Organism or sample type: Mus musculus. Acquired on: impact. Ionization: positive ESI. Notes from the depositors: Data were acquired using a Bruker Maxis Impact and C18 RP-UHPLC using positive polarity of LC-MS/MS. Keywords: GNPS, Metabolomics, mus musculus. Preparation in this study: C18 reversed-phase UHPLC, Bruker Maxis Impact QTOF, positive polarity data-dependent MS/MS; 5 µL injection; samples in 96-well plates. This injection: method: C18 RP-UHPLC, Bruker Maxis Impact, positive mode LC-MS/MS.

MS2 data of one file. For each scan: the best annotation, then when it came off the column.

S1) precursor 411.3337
411.3355	100	C22H43N4O3+ (precursor)
395.3068	12
394.3039	5
352.2852	30	C21H38NO3+ loss of CH5N3
175.1188	43	C6H15N4O2+
161.1292	5
158.0931	50	C6H12N3O2+
135.1162	8	C10H15+
130.0983	8	C5H12N3O+
116.0708	21	C5H10NO2+
114.1027	7	C5H12N3+
112.0876	10	C5H10N3+
70.0673	5
S2) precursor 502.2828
450.2517	9	C21H40NO7S+ loss of C4H4
449.2545	30
448.2513	85	C25H38NO4S+ loss of 3 H2O
324.2393	30
323.2365	100	C23H31O+
306.2292	8
305.2260	18	C23H29+
295.2405	7
293.1842	7
282.2294	24
281.2267	98
279.2112	19
275.1746	6
274.1432	16
272.1269	9
248.0955	5	C10H18NO4S+
229.1579	6	C16H21O+
215.1409	9
214.1259	7	C11H20NOS+
213.1640	16	C16H21+
213.1280	21	C15H17O+
199.1488	14	C15H19+
197.1314	5
187.1472	10	C14H19+
185.1323	9	C14H17+
173.1332	8	C13H17+
171.1166	17	C13H15+
169.1002	6	C13H13+
168.1025	9
159.1166	8	C12H15+
147.1153	7
145.1014	5	C11H13+
133.1010	7	C10H13+
126.0222	17	C2H8NO3S+
119.0850	6	C9H11+
107.0855	6
S3) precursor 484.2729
359.2580	5	C23H35O3+
334.2014	8	C19H28NO4+
205.1202	5
192.1093	4
191.1066	24	C12H15O2+
189.1266	13	C13H17O+
177.0918	6	C11H13O2+
175.1120	12	C12H15O+
152.0776	14
151.0748	100	C9H11O2+
149.0962	25	C10H13O+
126.0222	11	C2H8NO3S+
S4) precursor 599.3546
599.3550	10	C31H47N6O6+ (precursor)
556.2435	4
555.2468	6
468.2607	7	C25H34N5O4+
440.2680	7	C29H34N3O+
318.1795	16
301.1546	21	C17H21N2O3+
300.1716	8
283.1839	8
282.1819	32	C14H24N3O3+
272.1747	13
254.1868	6	C13H24N3O2+
201.1249	6
170.1001	9
169.0970	100	C8H13N2O2+
160.0935	4
159.0904	26
141.1022	29	C7H13N2O+
120.0812	8
86.0980	8
S5) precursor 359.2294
255.1428	7
246.1441	13	C10H20N3O4+
244.1632	7
242.1493	16	C11H20N3O3+
229.1182	71	C10H17N2O4+
228.1344	100	C10H18N3O3+
227.1005	7
225.1243	8	C11H17N2O3+
214.1538	7
208.0961	21
201.1227	18	C9H17N2O3+
199.1080	7	C9H15N2O3+
197.1269	7
184.0982	8
183.1128	85	C9H15N2O2+
182.1281	15	C9H16N3O+
175.1190	13	C6H15N4O2+
169.0972	11	C8H13N2O2+
166.0862	16	C9H12NO2+
157.1337	8	C8H17N2O+
147.1126	24	C6H15N2O2+
143.1182	23	C7H15N2O+
141.1006	20
136.0746	18	C6H8N4+•
131.1172	38	C6H15N2O+
130.0874	24
129.1015	25
120.0803	40
118.0864	29	C5H12NO2+
110.0724	23
101.0723	13
86.0970	79	C5H12N+
84.0804	15	C5H10N+
84.0453	16	C4H6NO+
72.0814	11	C4H10N+
70.0668	11
S6) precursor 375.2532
357.2436	27	C23H33O3+ loss of H2O
356.2660	28
355.2642	87
339.2314	100	C23H31O2+ loss of 2 H2O
322.2259	20
321.2211	88	C23H29O+ loss of 3 H2O
303.2101	22	C23H27+ loss of H8O4
297.1850	21	C20H25O2+ loss of C3H10O2
283.1692	26
279.2084	22
277.1947	29	C21H25+ loss of C2H10O4
257.1527	53	C17H21O2+
239.1433	28
231.1369	42	C15H19O2+
229.1229	23	C15H17O2+
225.1638	23	C17H21+
213.1627	34	C16H21+
213.1264	53	C15H17O+
211.1476	33	C16H19+
199.1463	24
197.1321	41	C15H17+
195.1166	39	C15H15+
185.1316	49	C14H17+
183.1167	33	C14H15+
171.1161	74	C13H15+
169.1012	44	C13H13+
159.1163	43	C12H15+
157.1011	36	C12H13+
147.1165	28	C11H15+
145.1006	45	C11H13+
143.0854	32	C11H11+
133.1004	35	C10H13+
121.1004	23	C9H13+
119.0853	42	C9H11+
105.0704	21	C8H9+
95.0857	23	C7H11+
S7) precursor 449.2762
439.2664	4
292.1414	5
279.1720	11
235.1177	9
233.1647	11	C14H21N2O+
195.0845	6
177.1028	10	C10H13N2O+
171.1119	6	C8H15N2O2+
166.0630	6
159.0907	5	C10H11N2+
143.1178	21	C7H15N2O+
136.0749	6	C8H10NO+
121.0833	10
120.0806	100
110.0700	7
86.0968	6	C5H12N+
S8) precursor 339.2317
339.2320	37	C23H31O2+ (precursor)
321.2213	38	C23H29O+ loss of H2O
303.2119	14	C23H27+ loss of 2 H2O
297.1842	16	C20H25O2+ loss of C3H6
284.1735	12
283.1687	47	C19H23O2+ loss of C4H8
279.2094	16
277.1935	34
271.1691	35	C18H23O2+ loss of C5H8
265.1598	14
258.1566	15
257.1532	100	C17H21O2+ loss of C6H10
253.1578	11	C18H21O+ loss of C5H10O
251.1780	10
239.1437	29	C17H19O+
235.1487	10	C18H19+
231.1378	37	C15H19O2+
229.1215	10	C15H17O2+
225.1623	14
223.1483	15	C17H19+
221.1327	23	C17H17+
213.1279	36	C15H17O+
211.1478	14	C16H19+
210.1384	13
209.1328	20	C16H17+
197.1315	42	C15H17+
196.1229	29
195.1172	48	C15H15+
185.1313	20
184.1235	15
183.1168	17	C14H15+
171.1164	61	C13H15+
170.1086	35	C13H14+•
169.1008	44	C13H13+
157.1003	12	C12H13+
143.0847	25	C11H11+
S9) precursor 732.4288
732.4266	11	C36H58N7O9+ (precursor)
615.3493	11	C31H47N6O7+
597.3402	8
563.3253	9
562.3229	28	C28H44N5O7+
502.2672	5
484.2561	8	C25H34N5O5+
445.2440	4
427.2342	11
417.2535	7	C27H33N2O2+
416.2580	25
415.2552	100	C19H35N4O6+
397.2440	6
332.1612	14
318.1826	13
314.1493	11	C17H20N3O3+
298.1768	25
280.1655	23	C14H22N3O3+
270.1830	6
245.1290	6	C14H17N2O2+
231.1703	16	C11H23N2O3+
217.1342	8	C13H17N2O+
201.1236	14	C9H17N2O3+
185.0917	32	C8H13N2O3+
173.1274	7
171.1126	20	C8H15N2O2+
167.0820	12	C8H11N2O2+
157.0982	9
143.1175	11	C7H15N2O+
120.0809	30
86.0966	5	C5H12N+
S10) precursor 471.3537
357.2378	5	C18H33N2O5+
246.1906	6
245.1861	26	C12H25N2O3+
228.1778	7
227.1751	51	C12H23N2O2+
200.1831	15
199.1805	100	C11H23N2O+
180.1006	5
132.1028	6	C6H14NO2+
87.1006	4
86.0970	49	C5H12N+
S11) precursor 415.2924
328.1884	6
231.1703	20	C11H23N2O3+
229.1204	5
221.1277	8	C12H17N2O2+
213.1603	9	C11H21N2O2+
187.1080	7	C8H15N2O3+
186.1296	5
185.1637	20
185.1285	49	C9H17N2O2+
176.1075	11	C11H14NO+
166.0864	8	C9H12NO2+
159.0896	5
158.1362	9
157.1337	100	C8H17N2O+
132.1022	8	C6H14NO2+
120.0809	25
110.0716	5	C5H8N3+
86.0969	37	C5H12N+
72.0816	16	C4H10N+
S12) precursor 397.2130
273.1313	17
272.1280	100	C16H18NO3+
271.1206	15	C16H17NO3+•
254.1185	5	C16H16NO2+
226.1224	4	C15H16NO+
212.1070	5	C14H14NO+
S13) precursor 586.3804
558.0147	17
464.2136	6
455.2875	8
371.2576	8
353.2447	5	C19H33N2O4+
343.2058	9
343.1675	9
342.2035	37
245.1863	16	C12H25N2O3+
231.1210	5
230.1201	7
229.1175	100	C10H17N2O4+
227.1762	12	C12H23N2O2+
202.1241	8
201.1229	89	C9H17N2O3+
199.1817	17
171.1163	5	C13H15+
159.0912	7	C10H11N2+
136.0746	7
130.0647	4	C9H8N+
120.0798	10
110.0704	5	C5H8N3+
86.0963	16	C5H12N+
S14) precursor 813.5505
408.2821	9
407.2790	33	C24H39O5+
390.2729	15
389.2691	58	C24H37O4+
373.2702	6
372.2618	14
371.2585	51	C24H35O3+
355.2619	7	C24H35O2+
354.2506	25
353.2478	100	C24H33O2+
336.2419	5
335.2370	15	C24H31O+
307.2424	7	C23H31+
271.1702	6	C18H23O2+
245.1519	5
243.1382	5	C16H19O2+
S15) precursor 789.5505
360.2617	13
359.2583	48	C23H35O3+
342.2512	26
341.2476	100	C23H33O2+
323.2371	6	C23H31O+
S16) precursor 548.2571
548.2601	6	C22H38N5O11+ (precursor)
466.2324	5
417.1630	8
399.1509	12	C16H23N4O8+
381.1400	14	C15H25O11+
331.1307	8
330.1331	31
312.1559	16	C14H22N3O5+
312.1181	22	C13H18N3O6+
288.1161	11
284.1232	14	C12H18N3O5+
266.1489	12	C13H20N3O3+
226.1178	6	C10H16N3O3+
220.1376	6
219.1329	60
217.0837	24	C11H11N3O2+•
202.0913	16
201.0872	82	C8H13N2O4+
200.0745	6
199.0723	27
189.0870	22	C7H13N2O4+
184.0778	11
183.0761	41	C8H11N2O3+
174.0938	12
173.1285	19	C8H17N2O2+
173.0913	100	C7H13N2O3+
171.0768	33	C7H11N2O3+
155.1166	7
155.0818	60	C7H11N2O2+
148.0579	6
132.1018	34	C6H14NO2+
130.0480	11
103.0586	7
102.0543	42	C4H8NO2+
86.0968	9	C5H12N+
84.0438	7	C4H6NO+

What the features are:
S1 (411.3337): C22H42N4O3, [M+H]+: FA 16:1 amide of arginine or an isomer (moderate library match). Belongs to N-acyl amide. It comes off at 357 s.
S2 (502.2828): C25H43NO7S, [M+H]+, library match (level 2). SMILES CC(CC(=O)NCCS(=O)(=O)O)C1CCC2C3C(O)CC4CC(O)CCC4(C)C3CC(O)C12C. It comes off at 244 s.
S3 (484.2729): Likely formula C25H41NO6S ([M+H]+, ion C25H42NO6S+). Class: Prenol lipids. It comes off at 332 s.
Possible structures for C25H41NO6S [M+H]+ (probability): Cc1c(O)cc2c(c1C)OC(C)(CCCC(C)CCCC(C)C(=O)NCCS(=O)(=O)O)CC2 (in silico), p=20%; something else, p=80%
S4 (599.3546): Likely formula C31H46N6O6 ([M+H]+, ion C31H47N6O6+). Class: Polypeptides. It comes off at 242 s.
S5 (359.2294): Likely formula C16H30N4O5 ([M+H]+, ion C16H31N4O5+). Class: Carboxylic acids and derivatives. (p = 0.96). It comes off at 155 s.
Possible structures for C16H30N4O5 [M+H]+ (probability): Ile-Gln-Val, CCC(C)C(N)C(=O)NC(CCC(N)=O)C(=O)NC(C(=O)O)C(C)C, p=18%; Leu-Gln-Val, CC(C)CC(N)C(=O)NC(CCC(N)=O)C(=O)NC(C(=O)O)C(C)C, p=9%; something else, p=73%
S6 (375.2532): Composition C23H35O4+; not identified further. Class: Steroids and steroid derivatives. (p = 0.98). It comes off at 273 s.
Possible structures for C23H36O5 [M+H-H2O]+ (probability): CC(CC(=O)O)C1CCC2C3C(O)CC4CC(=O)CCC4(C)C3CC(O)C12C, p=23%; CC(CCC(=O)O)C1CCC2C3C(O)CC4CC(O)CCC4(C)C3CC3OC312, p=13%; something else, p=64%
S7 (449.2762): Likely formula C23H36N4O5 ([M+H]+, ion C23H37N4O5+). Class: Polypeptides. (p = 0.95). It comes off at 231 s.
S8 (339.2317): Composition C23H31O2+; not identified further. (p = 0.93). It comes off at 272 s.
S9 (732.4288): Likely formula C36H57N7O9 ([M+H]+, ion C36H58N7O9+). (p = 0.92). It comes off at 238 s.
S10 (471.3537): Likely formula C24H46N4O5 ([M+H]+, ion C24H47N4O5+). It comes off at 247 s.
S11 (415.2924): Likely formula C20H38N4O5 ([M+H]+, ion C20H39N4O5+). It comes off at 208 s.
S12 (397.2130): Composition C23H29N2O4+; not identified further. (p = 0.97). It comes off at 283 s.
S13 (586.3804): Likely formula C28H51N5O8 ([M+H]+, ion C28H52N5O8+). (p = 0.95). It comes off at 255 s.
S14 (813.5505): Composition C48H77O10+; not identified further. Class: Steroids and steroid derivatives. (p = 1.00). It comes off at 295 s.
S15 (789.5505): Composition C46H77O10+; not identified further. Class: Steroids and steroid derivatives. (p = 1.00). It comes off at 292 s.
Possible structures for C23H38O5 [2M+H]+ (probability): Norcholic acid, CC(CC(=O)O)C1CCC2C3C(O)CC4CC(O)CCC4(C)C3CC(O)C12C, p=30%; Noravicholic acid, CC(CC(=O)O)C1C(O)CC2C3C(O)CC4CC(O)CCC4(C)C3CCC21C, p=15%; something else, p=55%
S16 (548.2571): Likely formula C22H37N5O11 ([M+H]+, ion C22H38N5O11+). Class: Polypeptides. (p = 0.97). It comes off at 96 s.
